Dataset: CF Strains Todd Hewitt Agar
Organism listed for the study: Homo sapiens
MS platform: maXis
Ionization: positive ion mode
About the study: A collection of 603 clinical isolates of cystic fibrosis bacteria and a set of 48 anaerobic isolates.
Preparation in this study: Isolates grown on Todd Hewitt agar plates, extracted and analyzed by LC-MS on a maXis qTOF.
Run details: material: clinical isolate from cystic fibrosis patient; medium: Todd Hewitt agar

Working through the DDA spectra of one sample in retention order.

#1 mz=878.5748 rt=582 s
575.5067=100;576.5097=34;265.2558=14;286.0677=14;716.5193=12 "C39H75NO8P+";577.5105=10;215.1315=9;213.1114=9 "C11H17O4+";573.4767=9;219.1198=8;98.1022=8;206.0139=8;188.0905=8 "C8H14NO4+";428.7380=8;163.1428=8;250.0494=8 "C15H8NO3+";860.5563=8 "C45H83NO12P+";267.9073=8;438.1950=8;575.6448=8 "C41H83+";311.2553=7 "C19H35O3+";549.4907=7;151.1582=7;152.0638=7;216.1431=7;439.8111=7;217.1044=7;216.0847=6 "C9H14NO5+";340.2819=6 "C20H38NO3+";560.5071=6;195.1236=6 "C8H19O5+";487.2864=6 "C25H43O9+";710.4470=6;728.4102=6;839.5621=6 "C43H84O13P+";256.8089=6
What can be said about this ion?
Ion C45H85NO13P+, likely [M+H]+ of C45H84NO13P; structure open. Likely class: Glycerophospholipids.
Ranked candidates for C45H84NO13P [M+H]+: CCCCCCC=CCCCCCCCC(=O)OCC(COP(=O)(O)OCCNCC1(O)OCC(O)C(O)C1O)OC(=O)CCCCCCCC=CCCCCCCCC (in silico), p=0.12 | CCCCCCC=CCCCCCCCC(=O)OC(COC(=O)CCCCCCCC=CCCCCCCCC)COP(=O)(O)OCCNCC1(O)OCC(O)C(O)C1O (in silico), p=0.05 | other, p=0.83

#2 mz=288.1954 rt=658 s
175.0625=100;288.1954=91 "C18H26NO2+ precursor";186.0560=40;188.0715=28 "C11H10NO2+";147.0671=26;176.0675=16;146.0603=15 "C9H8NO+";286.1805=14;202.0875=11;187.0577=10;130.0653=10 "C9H8N+";133.0534=9;189.0768=7;115.0591=5;230.1185=5 "C14H16NO2+";176.1115=5;200.0684=5;140.0702=4 "C7H10NO2+";129.0725=4;174.9343=4;160.8881=4;132.0412=4;163.0563=4;174.9948=4;174.0551=4;71.0246=4;272.1664=4;131.0628=4;118.0625=4;159.0685=4;50.0106=3;134.0562=3;161.0511=3;104.0513=3;105.0392=3;188.9447=3
What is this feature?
The ion is C18H26NO2+. Likely class: Quinolines and derivatives.

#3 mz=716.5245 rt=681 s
575.5031=100 "C37H67O4+";576.5083=64 "C33H71NO4P+";572.4762=18 "C33H67NO4P+";226.9588=18;713.4993=18;577.5098=15;195.0030=15;514.9730=13;265.2563=12;571.4606=11;219.2083=11 "C16H27+";573.4774=11;138.1035=11;550.4905=11 "C31H69NO4P+";243.9357=10;572.5114=10 "C34H71NO3P+";176.0654=10;202.8490=10;321.2776=10 "C21H37O2+";164.0287=10;334.8294=10;195.0794=9 "C14H11O+";318.8735=9;387.2336=9;523.4816=9 "C37H63O+";601.4939=9 "C35H70O5P+";79.0624=9;715.0172=9;389.1841=9 "C22H30O4P+";164.0070=9;326.7920=9;549.4911=9;125.1306=9;311.2676=9;158.9627=8;443.9988=8
Which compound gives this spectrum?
Level 3: PE 34:2 | C39H74NO8P | [M+H]+.

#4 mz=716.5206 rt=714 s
575.5016=100 "C37H67O4+";576.5018=32;216.9189=22;550.4819=22 "C34H64NO4+";195.0033=19 "C5H8O6P+";164.0054=16;265.2537=15 "C18H33O+";714.4792=15;121.1018=14 "C9H13+";237.2195=12 "C16H29O+";571.4538=12;312.0088=12;95.0873=12;120.0025=12;156.0954=12;461.2177=12;124.1182=12;135.0072=12;211.1103=12;259.1583=12;280.2562=11;575.5573=11;312.0404=11;339.2892=11 "C21H39O3+";135.1151=11 "C10H15+";158.9622=11;549.4936=11;311.2620=11;145.0854=10 "C7H13O3+";162.0549=10 "C9H8NO2+";577.4923=10 "C33H70O5P+";669.4342=10;120.9648=10;311.0089=10;360.2089=10;563.3990=10
What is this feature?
Fragments are those of a phosphatidylethanolamine. Mass fits PE 34:2, C39H74NO8P, as [M+H]+.

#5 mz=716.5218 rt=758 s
575.5050=100 "C37H67O4+";576.5031=29;218.9157=24;226.9498=22;195.0053=21 "C5H8O6P+";107.0887=16;296.2581=14 "C18H34NO2+";135.1317=13;164.0103=13 "C4H7NO4P+";549.4918=13;178.0058=13;83.0841=12 "C6H11+";163.1480=12 "C12H19+";95.0873=12;210.0466=12;325.9085=12;440.9462=12;669.1125=12;713.9650=12;413.2720=12;101.0600=12 "C5H9O2+";327.1981=12;362.9317=11;374.1166=11;260.1618=11 "C16H22NO2+";577.5061=11;439.9491=11;571.0092=11;151.1412=10;283.0105=10;569.4569=10;81.0671=10;309.3015=10;310.9995=10;572.4706=10;551.0084=10
Identity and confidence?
phosphatidylethanolamine; PE 34:2; C39H74NO8P; [M+H]+.

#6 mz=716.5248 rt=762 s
575.5005=100 "C37H67O4+";576.4988=32 "C36H66NO4+";131.0359=27;164.0072=19;195.0012=19;176.0658=19;573.4626=18 "C33H66O5P+";670.4518=18;571.4697=17 "C37H63O4+";572.4757=16 "C33H67NO4P+";577.5029=16;713.4845=16;313.0500=15;117.0918=13 "C6H13O2+";87.0441=13 "C4H7O2+";120.9679=13 "C2H2O4P+";175.0321=13;311.0089=13;220.2306=12;438.7279=12;523.4839=12 "C37H63O+";357.1453=11;463.3988=11;430.9059=11;193.1598=11;265.2848=11;286.8996=11;713.4418=11;444.9288=10;363.2951=10;433.0462=10;158.9676=10 "CH4O7P+";135.1178=10;150.1335=10;280.2575=10;575.6151=10
Annotation?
[M+H]+ of PE 34:2, C39H74NO8P (rule-based lipid annotation).
